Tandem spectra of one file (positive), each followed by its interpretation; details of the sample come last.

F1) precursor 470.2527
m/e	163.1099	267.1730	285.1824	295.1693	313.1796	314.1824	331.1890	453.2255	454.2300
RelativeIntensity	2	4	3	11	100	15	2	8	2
assignment	-	-	-	C20H23O2+	C20H25O3+	-	-	C27H33O6+	-
Assignment: C27H36NO6+; most likely C27H32O6 as [M+NH4]+. No structure assigned. Confidence 0.96. tR 5.3 min.

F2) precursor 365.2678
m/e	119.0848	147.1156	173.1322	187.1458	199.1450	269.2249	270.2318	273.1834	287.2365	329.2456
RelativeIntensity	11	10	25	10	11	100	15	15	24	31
assignment	C9H11+	C11H15+	C13H17+	C14H19+	-	C20H29+	C20H30+•	-	C20H31O+	C22H33O2+
Assignment: The ion is C22H37O4+. Confidence 0.99. tR 5.5 min.

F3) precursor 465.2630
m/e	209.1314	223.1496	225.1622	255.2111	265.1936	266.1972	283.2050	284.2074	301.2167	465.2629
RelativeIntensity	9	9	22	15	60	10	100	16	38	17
assignment	C16H17+	-	C17H21+	-	C20H25+	-	C20H27O+	-	-	precursor
Assignment: The ion is C29H37O5+. Confidence 0.98. tR 5.5 min.

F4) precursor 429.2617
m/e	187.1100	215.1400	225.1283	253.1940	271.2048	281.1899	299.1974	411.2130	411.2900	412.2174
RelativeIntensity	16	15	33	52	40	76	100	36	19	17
assignment	C13H15O+	-	-	C19H25+	C19H27O+	C20H25O+	C20H27O2+	-	-	-
Assignment: The ion is C26H37O5+. Likely class: Prenol lipids. Confidence 0.98. tR 5.5 min.

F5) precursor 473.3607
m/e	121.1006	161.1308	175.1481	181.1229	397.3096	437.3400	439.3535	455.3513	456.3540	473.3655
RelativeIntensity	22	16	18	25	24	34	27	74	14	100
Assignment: Unknown. tR 5.6 min.

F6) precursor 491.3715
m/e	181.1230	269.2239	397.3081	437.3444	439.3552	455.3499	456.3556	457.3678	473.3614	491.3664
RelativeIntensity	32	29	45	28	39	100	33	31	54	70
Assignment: Unassigned. tR 5.7 min.

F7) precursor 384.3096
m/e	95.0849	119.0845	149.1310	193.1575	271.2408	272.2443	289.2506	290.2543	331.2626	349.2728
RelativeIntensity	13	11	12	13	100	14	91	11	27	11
assignment	C7H11+	C9H11+	-	C13H21O+	C20H31+	-	C20H33O+	-	C22H35O2+	C22H37O3+
Assignment: The ion is C22H42NO4+. Likely class: Prenol lipids. Confidence 1.00. tR 5.7 min.

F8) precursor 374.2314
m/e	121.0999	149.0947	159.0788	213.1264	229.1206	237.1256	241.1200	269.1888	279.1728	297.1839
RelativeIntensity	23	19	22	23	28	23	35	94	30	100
assignment	-	C10H13O+	C11H11O+	C15H17O+	C15H17O2+	-	C16H17O2+	C19H25O+	C20H23O+	C20H25O2+
Assignment: C22H32NO4+; most likely C22H28O4 as [M+NH4]+. No structure assigned. Confidence 0.98. tR 5.7 min.

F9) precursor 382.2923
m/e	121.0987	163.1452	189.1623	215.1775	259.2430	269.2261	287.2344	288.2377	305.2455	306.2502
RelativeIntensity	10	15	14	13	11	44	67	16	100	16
assignment	-	-	C14H21+	-	-	C20H29+	C20H31O+	-	C20H33O2+	-
Assignment: C22H40NO4+; most likely C22H36O4 as [M+NH4]+. No structure assigned. Confidence 0.94. tR 5.8 min.

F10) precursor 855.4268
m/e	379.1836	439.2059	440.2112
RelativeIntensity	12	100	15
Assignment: Unknown. tR 5.8 min.

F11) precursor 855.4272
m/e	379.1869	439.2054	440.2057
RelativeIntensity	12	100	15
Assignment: Not annotated. tR 5.8 min.

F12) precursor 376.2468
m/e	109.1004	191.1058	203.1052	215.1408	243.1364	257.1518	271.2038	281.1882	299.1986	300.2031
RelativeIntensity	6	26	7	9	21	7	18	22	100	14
assignment	C8H13+	C12H15O2+	C13H15O2+	C15H19O+	C16H19O2+	C17H21O2+	C19H27O+	C20H25O+	C20H27O2+	-
Assignment: C22H34NO4+; most likely C22H30O4 as [M+NH4]+. No structure assigned. Likely class: Prenol lipids. Confidence 0.99. tR 5.9 min.

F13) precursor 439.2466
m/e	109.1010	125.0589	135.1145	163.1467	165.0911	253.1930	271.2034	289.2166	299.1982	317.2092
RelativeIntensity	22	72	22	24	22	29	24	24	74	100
assignment	C8H13+	C7H9O2+	-	C12H19+	C10H13O2+	C19H25+	C19H27O+	-	C20H27O2+	C20H29O3+
Assignment: The ion is C27H35O5+. Confidence 0.96. tR 5.9 min.

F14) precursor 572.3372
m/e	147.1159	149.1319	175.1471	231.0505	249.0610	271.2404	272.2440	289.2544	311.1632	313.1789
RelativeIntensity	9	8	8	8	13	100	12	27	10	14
assignment	C11H15+	-	C13H19+	-	C12H11NO5+•	C20H31+	-	-	C20H23O3+	C20H25O3+
Assignment: C29H50NO10+; most likely C29H46O10 as [M+NH4]+. No structure assigned. Confidence 0.90. tR 6.0 min.

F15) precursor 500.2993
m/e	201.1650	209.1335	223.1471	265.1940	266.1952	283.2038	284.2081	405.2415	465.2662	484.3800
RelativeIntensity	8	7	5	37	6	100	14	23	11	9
assignment	-	-	C17H19+	C20H25+	-	C20H27O+	-	C27H33O3+	-	-
Assignment: C29H42NO6+; most likely C29H38O6 as [M+NH4]+. No structure assigned. Likely class: Prenol lipids. Confidence 0.97. tR 6.2 min.

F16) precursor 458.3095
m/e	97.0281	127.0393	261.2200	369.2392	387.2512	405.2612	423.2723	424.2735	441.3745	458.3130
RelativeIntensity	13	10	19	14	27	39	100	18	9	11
assignment	C5H5O2+	C6H7O3+	C18H29O+	C24H33O3+	C24H35O4+	C24H37O5+	C24H39O6+	-	-	precursor
Assignment: C24H44NO7+; most likely C24H40O7 as [M+NH4]+. No structure assigned. Confidence 0.95. tR 6.2 min.

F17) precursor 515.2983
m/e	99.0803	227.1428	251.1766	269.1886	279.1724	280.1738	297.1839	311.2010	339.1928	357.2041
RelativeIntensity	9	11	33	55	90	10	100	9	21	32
assignment	C6H11O+	C16H19O+	C19H23+	C19H25O+	C20H23O+	-	C20H25O2+	-	C22H27O3+	C22H29O4+
Assignment: The ion is C30H43O7+. Likely class: Prenol lipids. Confidence 0.99. tR 6.3 min.

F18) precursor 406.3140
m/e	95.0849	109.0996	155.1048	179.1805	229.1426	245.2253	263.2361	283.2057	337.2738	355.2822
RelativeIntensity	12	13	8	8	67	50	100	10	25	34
assignment	C7H11+	C8H13+	C9H15O2+	-	-	C18H29+	C18H31O+	-	-	-
Assignment: C21H44NO6+; most likely C21H40O6 as [M+NH4]+. No structure assigned. Confidence 0.97. tR 6.3 min.

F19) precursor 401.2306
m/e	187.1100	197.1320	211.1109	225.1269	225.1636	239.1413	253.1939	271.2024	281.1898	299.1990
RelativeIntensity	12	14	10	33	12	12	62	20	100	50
assignment	C13H15O+	C15H17+	C15H15O+	C16H17O+	C17H21+	C17H19O+	C19H25+	C19H27O+	C20H25O+	C20H27O2+
Assignment: The ion is C24H33O5+. Confidence 0.99. tR 6.3 min.

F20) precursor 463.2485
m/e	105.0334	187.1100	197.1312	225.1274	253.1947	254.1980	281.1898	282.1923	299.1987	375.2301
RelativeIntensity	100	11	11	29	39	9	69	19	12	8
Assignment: Unknown. tR 6.5 min.

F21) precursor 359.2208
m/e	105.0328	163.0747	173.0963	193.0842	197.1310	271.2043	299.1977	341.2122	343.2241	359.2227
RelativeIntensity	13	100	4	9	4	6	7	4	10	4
assignment	C7H5O+	C10H11O2+	-	C11H13O3+	-	C19H27O+	C20H27O2+	-	-	precursor
Assignment: The ion is C22H31O4+. Confidence 0.99. tR 6.5 min.

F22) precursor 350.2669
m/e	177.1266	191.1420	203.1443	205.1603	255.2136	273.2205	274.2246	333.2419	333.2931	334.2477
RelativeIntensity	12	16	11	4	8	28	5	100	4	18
assignment	C12H17O+	C13H19O+	-	-	-	C19H29O+	-	C21H33O3+	-	-
Assignment: C21H36NO3+; most likely C21H32O3 as [M+NH4]+. No structure assigned. Confidence 0.95. tR 6.6 min.

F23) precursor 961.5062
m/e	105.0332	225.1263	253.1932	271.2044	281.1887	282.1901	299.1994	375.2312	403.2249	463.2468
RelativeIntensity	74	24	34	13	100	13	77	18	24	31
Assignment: Not annotated. tR 6.7 min.

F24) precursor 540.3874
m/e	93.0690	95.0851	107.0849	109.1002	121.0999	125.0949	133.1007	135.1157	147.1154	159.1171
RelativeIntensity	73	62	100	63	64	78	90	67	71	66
assignment	C7H9+	C7H11+	C8H11+	C8H13+	-	C8H13O+	-	C10H15+	C11H15+	-
Assignment: C30H54NO7+; most likely C30H50O7 as [M+NH4]+. No structure assigned. Confidence 0.90. tR 6.8 min.

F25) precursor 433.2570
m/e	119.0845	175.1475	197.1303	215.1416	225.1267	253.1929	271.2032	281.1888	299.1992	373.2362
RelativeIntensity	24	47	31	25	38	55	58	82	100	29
assignment	C9H11+	C13H19+	C15H17+	C15H19O+	C16H17O+	C19H25+	C19H27O+	C20H25O+	C20H27O2+	C23H33O4+
Assignment: The ion is C25H37O6+. Likely class: Prenol lipids. Confidence 1.00. tR 6.9 min.

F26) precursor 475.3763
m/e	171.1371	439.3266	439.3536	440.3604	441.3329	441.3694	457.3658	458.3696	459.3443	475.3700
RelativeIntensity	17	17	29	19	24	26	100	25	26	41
assignment	C10H19O2+	-	C30H47O2+	C30H48O2+•	C29H45O3+	-	C30H49O3+	-	C29H47O4+	precursor
Assignment: The ion is C30H51O4+. Confidence 0.98. tR 6.9 min.

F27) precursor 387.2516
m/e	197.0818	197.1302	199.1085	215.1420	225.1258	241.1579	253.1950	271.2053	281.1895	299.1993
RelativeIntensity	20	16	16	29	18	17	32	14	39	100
assignment	-	C15H17+	-	C15H19O+	C16H17O+	C17H21O+	C19H25+	C19H27O+	C20H25O+	C20H27O2+
Assignment: The ion is C24H35O4+. Confidence 0.96. tR 7.0 min.

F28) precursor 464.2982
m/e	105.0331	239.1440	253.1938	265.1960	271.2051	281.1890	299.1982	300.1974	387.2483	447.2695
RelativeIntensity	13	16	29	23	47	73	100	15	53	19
assignment	C7H5O+	-	C19H25+	-	C19H27O+	-	C20H27O2+	-	C24H35O4+	C26H39O6+
Assignment: C26H42NO6+; most likely C26H38O6 as [M+NH4]+. No structure assigned. Likely class: Prenol lipids. Confidence 0.93. tR 7.1 min.

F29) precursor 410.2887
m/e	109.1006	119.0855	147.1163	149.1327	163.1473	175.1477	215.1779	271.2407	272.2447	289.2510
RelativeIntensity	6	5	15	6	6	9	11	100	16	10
assignment	C8H13+	C9H11+	C11H15+	-	C12H19+	C13H19+	C16H23+	C20H31+	-	C20H33O+
Assignment: C23H40NO5+; most likely C23H36O5 as [M+NH4]+. No structure assigned. Likely class: Prenol lipids. Confidence 0.99. tR 7.1 min.

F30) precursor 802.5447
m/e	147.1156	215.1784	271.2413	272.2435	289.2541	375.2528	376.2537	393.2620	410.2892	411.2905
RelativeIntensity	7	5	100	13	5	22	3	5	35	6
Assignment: Not annotated. tR 7.2 min.

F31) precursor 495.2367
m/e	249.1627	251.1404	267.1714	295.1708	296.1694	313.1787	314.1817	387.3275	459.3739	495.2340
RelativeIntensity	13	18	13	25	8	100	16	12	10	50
assignment	C19H21+	C18H19O+	C19H23O+	-	-	C20H25O3+	-	-	-	precursor
Assignment: The ion is C29H35O7+. Confidence 0.94. tR 7.2 min.

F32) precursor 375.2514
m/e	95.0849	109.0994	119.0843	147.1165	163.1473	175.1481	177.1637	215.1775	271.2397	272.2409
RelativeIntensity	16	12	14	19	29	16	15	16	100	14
assignment	C7H11+	-	C9H11+	C11H15+	C12H19+	C13H19+	C13H21+	C16H23+	C20H31+	-
Assignment: The ion is C23H35O4+. Confidence 1.00. tR 7.4 min.

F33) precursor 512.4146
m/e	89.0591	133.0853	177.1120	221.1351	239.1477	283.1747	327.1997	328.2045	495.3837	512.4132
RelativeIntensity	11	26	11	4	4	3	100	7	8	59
assignment	C4H9O2+	-	C8H17O4+	-	C10H23O6+	-	C14H31O8+	-	C26H55O8+	precursor
Assignment: C26H58NO8+; most likely C26H54O8 as [M+NH4]+. No structure assigned. Likely class: Organooxygen compounds. Confidence 0.96. tR 7.5 min.
Candidates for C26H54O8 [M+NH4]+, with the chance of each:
  Dodecylheptaglycol, CCCCCCCCCCCCOCCOCCOCCOCCOCCOCCOCCO 18%
  CCCCCCCCCCC(C)OCCOCCOCCOCCOCCOCCOCCO (in silico) 7%
  CCCCCCCC(CCCC)OCCOCCOCCOCCOCCOCCOCCO 6%
  other 69%

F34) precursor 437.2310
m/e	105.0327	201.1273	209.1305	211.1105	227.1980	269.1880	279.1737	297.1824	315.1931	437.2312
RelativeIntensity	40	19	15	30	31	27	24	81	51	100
assignment	C7H5O+	C14H17O+	C16H17+	C15H15O+	-	C19H25O+	C20H23O+	C20H25O2+	C20H27O3+	precursor
Assignment: The ion is C27H33O5+. Confidence 0.99. tR 7.5 min.

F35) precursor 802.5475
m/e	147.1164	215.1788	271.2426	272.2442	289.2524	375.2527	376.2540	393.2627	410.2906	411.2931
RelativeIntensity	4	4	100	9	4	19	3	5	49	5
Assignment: Unassigned. tR 7.6 min.

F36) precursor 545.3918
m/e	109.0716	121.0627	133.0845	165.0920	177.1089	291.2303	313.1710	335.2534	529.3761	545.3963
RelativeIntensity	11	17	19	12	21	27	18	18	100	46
assignment	-	-	-	-	-	C19H31O2+	-	C16H35N2O5+	C32H51NO5+•	precursor
Assignment: The ion is C32H53N2O5+. This ion alone may not settle the call. Confidence 0.95. tR 7.7 min.

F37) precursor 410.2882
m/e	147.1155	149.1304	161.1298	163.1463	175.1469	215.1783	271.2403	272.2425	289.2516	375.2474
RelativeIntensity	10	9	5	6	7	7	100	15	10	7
assignment	C11H15+	-	-	C12H19+	C13H19+	C16H23+	C20H31+	-	C20H33O+	-
Assignment: C23H40NO5+; most likely C23H36O5 as [M+NH4]+. No structure assigned. Likely class: Prenol lipids. Confidence 0.99. tR 7.7 min.

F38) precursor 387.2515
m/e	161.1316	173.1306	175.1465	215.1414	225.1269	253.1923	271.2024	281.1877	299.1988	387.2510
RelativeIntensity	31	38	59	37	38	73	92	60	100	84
assignment	-	C13H17+	C13H19+	C15H19O+	C16H17O+	C19H25+	C19H27O+	C20H25O+	C20H27O2+	precursor
Assignment: The ion is C24H35O4+. Confidence 0.97. tR 7.7 min.

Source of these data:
Source: Euphorbia lathyris
Mass spectrometer: Maxis II q-TOF
Preparation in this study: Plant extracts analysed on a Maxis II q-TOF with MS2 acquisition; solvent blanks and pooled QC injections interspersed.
Title: Various plant parts
